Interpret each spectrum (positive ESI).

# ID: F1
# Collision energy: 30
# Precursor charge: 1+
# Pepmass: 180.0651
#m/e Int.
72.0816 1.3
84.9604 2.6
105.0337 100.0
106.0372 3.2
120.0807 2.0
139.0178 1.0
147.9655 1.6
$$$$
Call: Ion formula C9H10NO3+; adduct and structure open. Class: Benzene and substituted derivatives. Elutes at 360 s.
Annotated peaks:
  105.0337 C7H5O+ loss of C2H5NO2

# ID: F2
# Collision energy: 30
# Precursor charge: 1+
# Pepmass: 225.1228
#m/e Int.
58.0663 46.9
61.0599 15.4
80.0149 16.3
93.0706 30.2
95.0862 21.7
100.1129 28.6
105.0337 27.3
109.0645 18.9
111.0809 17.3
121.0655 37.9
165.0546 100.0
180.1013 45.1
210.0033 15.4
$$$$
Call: Ion formula C11H17N2O3+; adduct and structure open. Elutes at 360 s.
Annotated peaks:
  58.0663 C3H8N+
  93.0706 C7H9+
  95.0862 C7H11+
  100.1129 C6H14N+
  105.0337 C7H5O+
  109.0645 C7H9O+
  111.0809 C7H11O+
  121.0655 C8H9O+
  165.0546 C9H9O3+ loss of C2H8N2

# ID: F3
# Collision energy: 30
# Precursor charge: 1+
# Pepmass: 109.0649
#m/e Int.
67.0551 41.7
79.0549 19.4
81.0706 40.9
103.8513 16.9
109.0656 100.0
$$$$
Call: Ion formula C7H9O+; adduct and structure open. Elutes at 362 s.
Annotated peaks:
  67.0551 C5H7+ loss of C2H2O
  79.0549 C6H7+ loss of CH2O
  81.0706 C6H9+ loss of CO
  109.0656 C7H9O+ (precursor)

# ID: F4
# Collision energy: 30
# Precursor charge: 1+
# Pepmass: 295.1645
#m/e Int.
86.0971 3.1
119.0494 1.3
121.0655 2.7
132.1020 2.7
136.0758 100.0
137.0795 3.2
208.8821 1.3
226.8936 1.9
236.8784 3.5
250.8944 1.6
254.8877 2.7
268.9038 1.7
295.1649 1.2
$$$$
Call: [M+H]+ of C15H22N2O4: H-Tyr-Leu-OH, CC(C)CC(NC(=O)C(N)Cc1ccc(O)cc1)C(=O)O, or an isomer much like it. Elutes at 373 s.
Ranked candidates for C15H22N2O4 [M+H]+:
  H-Tyr-Leu-OH, CC(C)CC(NC(=O)C(N)Cc1ccc(O)cc1)C(=O)O 0.39
  H-Tyr-Ile-OH, CCC(C)C(NC(=O)C(N)Cc1ccc(O)cc1)C(=O)O 0.09
  something else 0.52
Annotated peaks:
  136.0758 C8H10NO+
  295.1649 C15H23N2O4+ (precursor)

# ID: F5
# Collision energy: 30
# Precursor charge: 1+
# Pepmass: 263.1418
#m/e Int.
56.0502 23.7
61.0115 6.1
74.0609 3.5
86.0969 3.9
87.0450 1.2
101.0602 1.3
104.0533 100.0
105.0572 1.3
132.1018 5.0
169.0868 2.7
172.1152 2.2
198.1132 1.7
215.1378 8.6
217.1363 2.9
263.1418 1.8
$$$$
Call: [M+H]+ of Met-Leu (C11H22N2O3S); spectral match. CSCCC(N)C(=O)NC(CC(C)C)C(=O)O Stereochemistry is not determined. Elutes at 378 s.
Annotated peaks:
  56.0502 C3H6N+
  61.0115 C2H5S+
  74.0609 C3H8NO+
  86.0969 C5H12N+
  104.0533 C4H10NS+
  132.1018 C6H14NO2+
  172.1152 C9H18NS+ loss of C2H5NO3
  198.1132 C10H16NO3+ loss of CH7NS
  263.1418 C11H23N2O3S+ (precursor)

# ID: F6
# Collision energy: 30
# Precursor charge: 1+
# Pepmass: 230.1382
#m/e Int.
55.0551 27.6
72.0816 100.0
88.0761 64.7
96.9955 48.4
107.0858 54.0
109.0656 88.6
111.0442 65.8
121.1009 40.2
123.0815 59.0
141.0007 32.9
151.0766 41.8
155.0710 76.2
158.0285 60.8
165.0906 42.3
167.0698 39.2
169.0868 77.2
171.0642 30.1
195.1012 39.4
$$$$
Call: Ion formula C11H20NO4+; adduct and structure open. Elutes at 379 s.
Annotated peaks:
  55.0551 C4H7+
  72.0816 C4H10N+
  88.0761 C4H10NO+
  107.0858 C8H11+
  109.0656 C7H9O+
  111.0442 C6H7O2+
  121.1009 C9H13+
  123.0815 C8H11O+
  151.0766 C9H11O2+ loss of C2H9NO2
  155.0710 C8H11O3+ loss of C3H9NO
  165.0906 C10H13O2+ loss of CH7NO2
  169.0868 C9H13O3+ loss of C2H7NO
  195.1012 C11H15O3+ loss of H2O + NH3

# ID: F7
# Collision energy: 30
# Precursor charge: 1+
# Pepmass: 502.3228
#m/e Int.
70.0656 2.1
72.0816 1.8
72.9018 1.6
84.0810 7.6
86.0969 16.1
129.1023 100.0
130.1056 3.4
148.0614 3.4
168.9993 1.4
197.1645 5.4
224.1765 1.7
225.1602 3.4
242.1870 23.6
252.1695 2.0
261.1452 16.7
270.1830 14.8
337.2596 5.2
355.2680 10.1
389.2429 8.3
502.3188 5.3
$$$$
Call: Likely formula C23H43N5O7 ([M+H]+, ion C23H44N5O7+). Elutes at 393 s.
Annotated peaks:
  84.0810 C5H10N+
  86.0969 C5H12N+
  129.1023 C6H13N2O+
  242.1870 C12H24N3O2+
  261.1452 C11H21N2O5+
  270.1830 C13H24N3O3+
  337.2596 C17H37O6+

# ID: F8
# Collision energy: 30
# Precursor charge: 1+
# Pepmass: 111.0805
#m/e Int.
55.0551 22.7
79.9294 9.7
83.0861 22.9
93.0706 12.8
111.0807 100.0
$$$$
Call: Ion formula C7H11O+; adduct and structure open. Elutes at 395 s.
Ranked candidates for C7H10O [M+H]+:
  1-(3,3-dimethylcyclopropen-1-yl)ethanone, CC(=O)C1=CC1(C)C 0.13
  2-ethenyl-3-methylbut-2-enal, C=CC(C=O)=C(C)C 0.05
  5-methylhex-3-yn-2-one, CC(=O)C#CC(C)C 0.04
  something else 0.78
Annotated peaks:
  55.0551 C4H7+ loss of C3H4O
  83.0861 C6H11+ loss of CO
  93.0706 C7H9+ loss of H2O
  111.0807 C7H11O+ (precursor)

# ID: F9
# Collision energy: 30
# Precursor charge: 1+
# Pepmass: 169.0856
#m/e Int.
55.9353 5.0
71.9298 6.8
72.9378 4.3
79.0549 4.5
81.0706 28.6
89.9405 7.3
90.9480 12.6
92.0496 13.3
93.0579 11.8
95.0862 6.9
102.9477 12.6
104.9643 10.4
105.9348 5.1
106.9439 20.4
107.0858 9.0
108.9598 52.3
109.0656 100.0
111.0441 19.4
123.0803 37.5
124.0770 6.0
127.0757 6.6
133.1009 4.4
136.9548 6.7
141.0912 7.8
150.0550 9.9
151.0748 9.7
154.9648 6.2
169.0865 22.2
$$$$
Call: Ion formula C9H13O3+; adduct and structure open. Elutes at 395 s.
Annotated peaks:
  79.0549 C6H7+ loss of C3H6O3
  81.0706 C6H9+ loss of C3H4O3
  95.0862 C7H11+ loss of C2H2O3
  107.0858 C8H11+ loss of CH2O3
  109.0656 C7H9O+ loss of C2H4O2
  111.0441 C6H7O2+ loss of C3H6O
  123.0803 C8H11O+ loss of CH2O2
  127.0757 C7H11O2+ loss of C2H2O
  141.0912 C8H13O2+ loss of CO
  169.0865 C9H13O3+ (precursor)

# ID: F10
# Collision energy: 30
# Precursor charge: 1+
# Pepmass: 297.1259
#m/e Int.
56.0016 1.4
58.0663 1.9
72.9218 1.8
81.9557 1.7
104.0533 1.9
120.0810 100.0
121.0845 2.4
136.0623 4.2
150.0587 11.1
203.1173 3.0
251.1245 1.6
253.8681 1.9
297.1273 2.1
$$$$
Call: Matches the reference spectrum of H-Phe-Met-OH. Formula C14H20N2O3S, ion [M+H]+, structure CSCCC(NC(=O)C(N)Cc1ccccc1)C(=O)O. Elutes at 396 s.
Annotated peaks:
  104.0533 C4H10NS+
  120.0810 C8H10N+ phenylalanine immonium
  150.0587 C5H12NO2S+
  297.1273 C14H21N2O3S+ (precursor)

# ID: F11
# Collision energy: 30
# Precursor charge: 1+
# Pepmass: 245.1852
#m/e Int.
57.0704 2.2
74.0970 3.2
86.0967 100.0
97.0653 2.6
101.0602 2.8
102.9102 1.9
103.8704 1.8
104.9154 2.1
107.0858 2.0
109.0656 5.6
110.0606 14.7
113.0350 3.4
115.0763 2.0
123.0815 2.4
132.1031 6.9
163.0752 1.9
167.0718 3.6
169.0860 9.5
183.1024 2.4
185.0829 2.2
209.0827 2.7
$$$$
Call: Likely formula C12H24N2O3 ([M+H]+, ion C12H25N2O3+). Elutes at 402 s.
Ranked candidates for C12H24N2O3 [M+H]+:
  Isoleucylisoleucine, CCC(C)C(N)C(=O)NC(C(=O)O)C(C)CC 0.06
  Leucylleucine, CC(C)CC(N)C(=O)NC(CC(C)C)C(=O)O 0.05
  H-Leu-Ile-OH, CCC(C)C(NC(=O)C(N)CC(C)C)C(=O)O 0.05
  H-Ile-Leu-OH, CCC(C)C(N)C(=O)NC(CC(C)C)C(=O)O 0.04
  something else 0.80
Annotated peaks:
  86.0967 C5H12N+
  109.0656 C7H9O+
  110.0606 C6H8NO+
  132.1031 C6H14NO2+

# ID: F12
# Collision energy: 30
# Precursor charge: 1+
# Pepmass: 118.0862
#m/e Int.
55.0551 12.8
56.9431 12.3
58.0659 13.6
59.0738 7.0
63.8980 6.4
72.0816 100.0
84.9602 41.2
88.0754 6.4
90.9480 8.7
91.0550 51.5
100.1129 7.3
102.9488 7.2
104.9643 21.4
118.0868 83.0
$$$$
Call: Ion formula C5H12NO2+; adduct and structure open. Class: Carboxylic acids and derivatives. Elutes at 409 s.
Annotated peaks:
  55.0551 C4H7+ loss of CH5NO2
  58.0659 C3H8N+ loss of C2H4O2
  72.0816 C4H10N+ loss of CH2O2
  88.0754 C4H10NO+ loss of CH2O
  118.0868 C5H12NO2+ (precursor)

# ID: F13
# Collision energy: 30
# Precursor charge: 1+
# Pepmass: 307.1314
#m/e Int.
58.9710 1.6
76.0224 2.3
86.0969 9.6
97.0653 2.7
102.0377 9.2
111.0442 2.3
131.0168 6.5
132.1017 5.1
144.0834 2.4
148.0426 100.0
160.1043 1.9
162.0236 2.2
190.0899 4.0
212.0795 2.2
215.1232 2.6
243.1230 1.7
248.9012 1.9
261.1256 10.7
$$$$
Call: Likely formula C12H22N2O5S ([M+H]+, ion C12H23N2O5S+). Elutes at 410 s.
Annotated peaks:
  86.0969 C5H12N+
  102.0377 C4H8NS+
  131.0168 C5H7O2S+
  132.1017 C6H14NO2+
  148.0426 C5H10NO2S+
  190.0899 C8H16NO2S+

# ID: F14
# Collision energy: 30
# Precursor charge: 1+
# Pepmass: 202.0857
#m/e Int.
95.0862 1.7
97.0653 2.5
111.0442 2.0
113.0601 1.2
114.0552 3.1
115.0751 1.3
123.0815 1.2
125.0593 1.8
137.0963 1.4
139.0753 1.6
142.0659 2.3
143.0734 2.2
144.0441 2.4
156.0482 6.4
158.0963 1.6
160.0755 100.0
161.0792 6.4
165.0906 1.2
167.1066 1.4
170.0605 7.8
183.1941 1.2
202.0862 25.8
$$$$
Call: Ion formula C12H12NO2+; adduct and structure open. Elutes at 415 s.
Annotated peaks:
  160.0755 C10H10NO+ loss of C2H2O
  170.0605 C11H8NO+ loss of CH4O
  202.0862 C12H12NO2+ (precursor)

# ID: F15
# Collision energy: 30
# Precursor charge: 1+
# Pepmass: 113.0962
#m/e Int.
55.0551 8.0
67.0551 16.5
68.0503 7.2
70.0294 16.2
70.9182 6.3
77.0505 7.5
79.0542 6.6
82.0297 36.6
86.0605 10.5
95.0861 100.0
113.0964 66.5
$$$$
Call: Likely formula C7H12O ([M+H]+, ion C7H13O+). Elutes at 416 s.
Ranked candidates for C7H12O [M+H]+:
  2-methylcyclohexanone, CC1CCCCC1=O 0.32
  Cyclohexanecarboxaldehyde, O=CC1CCCCC1 0.09
  something else 0.59
Annotated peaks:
  55.0551 C4H7+ loss of C3H6O
  67.0551 C5H7+ loss of C2H6O
  79.0542 C6H7+ loss of CH6O
  95.0861 C7H11+ loss of H2O
  113.0964 C7H13O+ (precursor)

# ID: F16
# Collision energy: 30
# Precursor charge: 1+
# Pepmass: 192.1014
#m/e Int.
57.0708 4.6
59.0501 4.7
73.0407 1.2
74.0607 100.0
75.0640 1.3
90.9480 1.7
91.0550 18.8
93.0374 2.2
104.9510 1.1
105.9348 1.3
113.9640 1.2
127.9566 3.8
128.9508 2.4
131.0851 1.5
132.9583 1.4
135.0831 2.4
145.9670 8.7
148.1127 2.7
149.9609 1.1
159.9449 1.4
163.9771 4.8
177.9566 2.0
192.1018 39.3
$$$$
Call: Ion formula C11H14NO2+; adduct and structure open. Class: Benzene and substituted derivatives. Elutes at 423 s.
Annotated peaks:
  57.0708 C4H9+
  59.0501 C3H7O+
  74.0607 C3H8NO+
  91.0550 C7H7+
  192.1018 C11H14NO2+ (precursor)

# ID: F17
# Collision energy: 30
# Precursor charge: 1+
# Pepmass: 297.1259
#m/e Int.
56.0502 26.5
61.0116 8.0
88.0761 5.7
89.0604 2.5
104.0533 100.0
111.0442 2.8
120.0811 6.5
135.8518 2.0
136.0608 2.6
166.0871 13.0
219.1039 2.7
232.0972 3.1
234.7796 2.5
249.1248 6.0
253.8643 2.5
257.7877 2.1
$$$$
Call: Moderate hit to H-Met-Phe-OH, CSCCC(N)C(=O)NC(Cc1ccccc1)C(=O)O; C14H20N2O3S as [M+H]+. The formula is firmer than the structure. Elutes at 432 s.
Annotated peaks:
  56.0502 C3H6N+
  61.0116 C2H5S+
  104.0533 C4H10NS+
  120.0811 C8H10N+
  166.0871 C9H12NO2+
  232.0972 C13H14NO3+ loss of CH7NS
  249.1248 C13H17N2O3+ loss of CH4S

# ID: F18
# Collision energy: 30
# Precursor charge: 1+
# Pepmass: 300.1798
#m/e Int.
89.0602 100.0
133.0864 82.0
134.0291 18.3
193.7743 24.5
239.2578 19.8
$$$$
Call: Ion formula C15H26NO5+; adduct and structure open. Elutes at 436 s.
Annotated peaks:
  89.0602 C4H9O2+
  133.0864 C6H13O3+

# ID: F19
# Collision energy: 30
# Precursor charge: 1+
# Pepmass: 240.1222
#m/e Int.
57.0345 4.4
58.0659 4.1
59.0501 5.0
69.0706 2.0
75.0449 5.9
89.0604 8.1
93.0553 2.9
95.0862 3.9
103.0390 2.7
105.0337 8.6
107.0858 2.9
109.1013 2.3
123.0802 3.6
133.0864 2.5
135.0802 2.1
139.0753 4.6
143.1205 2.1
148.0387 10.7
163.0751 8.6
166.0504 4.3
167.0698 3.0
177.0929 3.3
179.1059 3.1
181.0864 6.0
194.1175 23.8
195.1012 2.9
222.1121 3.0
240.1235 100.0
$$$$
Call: Ion formula C12H18NO4+; adduct and structure open. Elutes at 442 s.
Annotated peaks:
  57.0345 C3H5O+
  58.0659 C3H8N+
  59.0501 C3H7O+
  69.0706 C5H9+
  75.0449 C3H7O2+
  89.0604 C4H9O2+
  93.0553 C3H9O3+
  95.0862 C7H11+
  103.0390 C4H7O3+
  105.0337 C7H5O+
  107.0858 C8H11+
  109.1013 C8H13+
  123.0802 C8H11O+
  133.0864 C6H13O3+
  135.0802 C9H11O+
  139.0753 C8H11O2+
  163.0751 C10H11O2+ loss of C2H7NO2
  166.0504 C8H8NO3+ loss of C4H10O
  181.0864 C10H13O3+ loss of C2H5NO
  194.1175 C11H16NO2+ loss of CH2O2
  195.1012 C11H15O3+ loss of CH3NO
  240.1235 C12H18NO4+ (precursor)

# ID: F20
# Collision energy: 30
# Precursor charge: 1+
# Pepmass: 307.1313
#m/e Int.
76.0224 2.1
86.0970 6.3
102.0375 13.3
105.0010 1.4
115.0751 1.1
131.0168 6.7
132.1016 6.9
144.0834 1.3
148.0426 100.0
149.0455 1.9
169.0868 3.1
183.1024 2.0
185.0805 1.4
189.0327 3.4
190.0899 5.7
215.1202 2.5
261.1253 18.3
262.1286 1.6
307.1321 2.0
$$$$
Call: Likely formula C12H22N2O5S ([M+H]+, ion C12H23N2O5S+). Elutes at 443 s.
Annotated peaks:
  86.0970 C5H12N+
  102.0375 C4H8NS+
  131.0168 C5H7O2S+
  132.1016 C6H14NO2+
  148.0426 C5H10NO2S+
  190.0899 C8H16NO2S+
  307.1321 C12H23N2O5S+ (precursor)

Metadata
Organism: Homo sapiens
Acquired on: Agilent 6545 QTOF
Run details: material: breast cancer cells; extract: 80% methanol; strain: MDA-MB-231; genotype: KDM2B knockdown (shKDM2B); chromatography: Reversed phase; Agilent InfityLab Poroshell 120 SB-C18 (100 x 2.1mm, 2.7um)
Project: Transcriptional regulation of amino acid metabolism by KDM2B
